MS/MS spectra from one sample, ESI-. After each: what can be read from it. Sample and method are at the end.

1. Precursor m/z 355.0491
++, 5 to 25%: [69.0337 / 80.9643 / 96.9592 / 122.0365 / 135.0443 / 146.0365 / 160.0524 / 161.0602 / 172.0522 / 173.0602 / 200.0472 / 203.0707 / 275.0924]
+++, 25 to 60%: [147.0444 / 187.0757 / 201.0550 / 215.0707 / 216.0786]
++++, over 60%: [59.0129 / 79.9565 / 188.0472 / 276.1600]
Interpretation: No annotation. Collision energy 50.

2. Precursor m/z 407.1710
+, up to 5%: [278.1143 [C15H18O5-•] / 281.1030 [C14H17O6-] / 282.1424 / 296.1216 / 307.1183 [C16H19O6-] / 308.1260 [C16H20O6-•] / 319.1911 [C19H27O4- loss of C2O4] / 322.1054 / 346.1738 / 359.1496 [C20H23O6- loss of CH4O2] / 363.1811 [C20H27O6- loss of CO2] / 390.1639]
++, 5 to 25%: [195.0655 [C10H11O4-] / 231.0327 / 233.1178 [C14H17O3-] / 263.1284 [C15H19O4-] / 277.1077 [C15H17O5-] / 389.1604 [C21H25O7- loss of H2O]]
+++, 25 to 60%: [281.1390 [C15H21O5-] / 295.1182 [C15H19O6-] / 345.1704 [C20H25O5- loss of CH2O3]]
++++, over 60%: [407.1708 [precursor]]
Interpretation: Ion C21H27O8-, likely [M-H]- of C21H28O8; structure open. Collision energy 20.

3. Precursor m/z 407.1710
++, 5 to 25%: [99.0443 [C5H7O2-] / 196.0728 [C10H12O4-•] / 231.0327 / 261.1127 [C15H17O4-] / 267.1233 [C14H19O5-] / 278.1148 [C15H18O5-•] / 281.1029 [C14H17O6-] / 282.1424 / 296.1216 / 307.1182 [C16H19O6-] / 308.1261 [C16H20O6-•] / 322.1054 / 346.1738 / 389.1603 [C21H25O7- loss of H2O]]
+++, 25 to 60%: [233.1177 [C14H17O3-] / 263.1283 [C15H19O4-] / 277.1077 [C15H17O5-]]
++++, over 60%: [195.0656 [C10H11O4-] / 281.1390 [C15H21O5-] / 295.1182 [C15H19O6-] / 345.1703 [C20H25O5- loss of CH2O3] / 407.1707 [precursor]]
Interpretation: Ion C21H27O8-, likely [M-H]- of C21H28O8; structure open. Collision energy 25.

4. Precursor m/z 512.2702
++, 5 to 25%: [74.0246 [C2H4NO2- glycinate] / 96.9600 [HO4S- hydrogen sulfate] / 512.2691 [precursor]]
++++, over 60%: [432.3123 [C26H42NO4- loss of SO3]]
Interpretation: C26H43NO7S, seen as [M-H]-; assigned to Sulfoglycolithocholic acid, CC(CCC(=O)NCC(=O)O)C1CCC2C3CCC4CC(OS(=O)(=O)O)CCC4(C)C3CCC12C. Class: Steroids and steroid derivatives. Collision energy 40.
Candidates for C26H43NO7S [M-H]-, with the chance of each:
0.97 Sulfoglycolithocholic acid, CC(CCC(=O)NCC(=O)O)C1CCC2C3CCC4CC(OS(=O)(=O)O)CCC4(C)C3CCC12C
0.03 not listed

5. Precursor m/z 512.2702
++, 5 to 25%: [96.9600 [HO4S- hydrogen sulfate]]
++++, over 60%: [432.3123 [C26H42NO4- loss of SO3] / 512.2688 [precursor]]
Interpretation: C26H43NO7S, seen as [M-H]-; assigned to Sulfoglycolithocholic acid, CC(CCC(=O)NCC(=O)O)C1CCC2C3CCC4CC(OS(=O)(=O)O)CCC4(C)C3CCC12C. Collision energy 30.
Candidates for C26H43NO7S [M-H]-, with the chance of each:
0.95 Sulfoglycolithocholic acid, CC(CCC(=O)NCC(=O)O)C1CCC2C3CCC4CC(OS(=O)(=O)O)CCC4(C)C3CCC12C
0.05 not listed

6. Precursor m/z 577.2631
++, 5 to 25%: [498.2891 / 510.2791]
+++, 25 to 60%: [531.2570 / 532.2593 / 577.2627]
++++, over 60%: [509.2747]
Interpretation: No confident match or formula. Collision energy 20.

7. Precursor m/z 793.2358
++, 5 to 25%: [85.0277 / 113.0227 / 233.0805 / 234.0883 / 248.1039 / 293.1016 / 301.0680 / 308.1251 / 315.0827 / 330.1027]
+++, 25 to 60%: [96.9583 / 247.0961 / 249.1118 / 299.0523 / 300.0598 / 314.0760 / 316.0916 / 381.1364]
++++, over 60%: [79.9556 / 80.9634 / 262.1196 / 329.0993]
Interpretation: Unassigned. Collision energy 50.

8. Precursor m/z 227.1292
+, up to 5%: [71.0137 [C3H3O2-] / 93.0344 [C6H5O-]]
++, 5 to 25%: [59.0137 [C2H3O2-] / 97.8989 / 99.0086 [C4H3O3-] / 123.9019 / 139.9081 / 141.8710 / 155.0695 / 165.1284 [C11H17O- loss of CH2O3]]
+++, 25 to 60%: [73.0294 [C3H5O2-] / 126.9049]
++++, over 60%: [98.0008 [C4H2O3-•] / 183.1390 [C11H19O2- loss of CO2]]
Interpretation: Ion C12H19O4-, likely [M-H]- of C12H20O4; structure open. Class: Fatty Acyls. Collision energy 40.

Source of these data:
Study organism: Homo sapiens
Dataset: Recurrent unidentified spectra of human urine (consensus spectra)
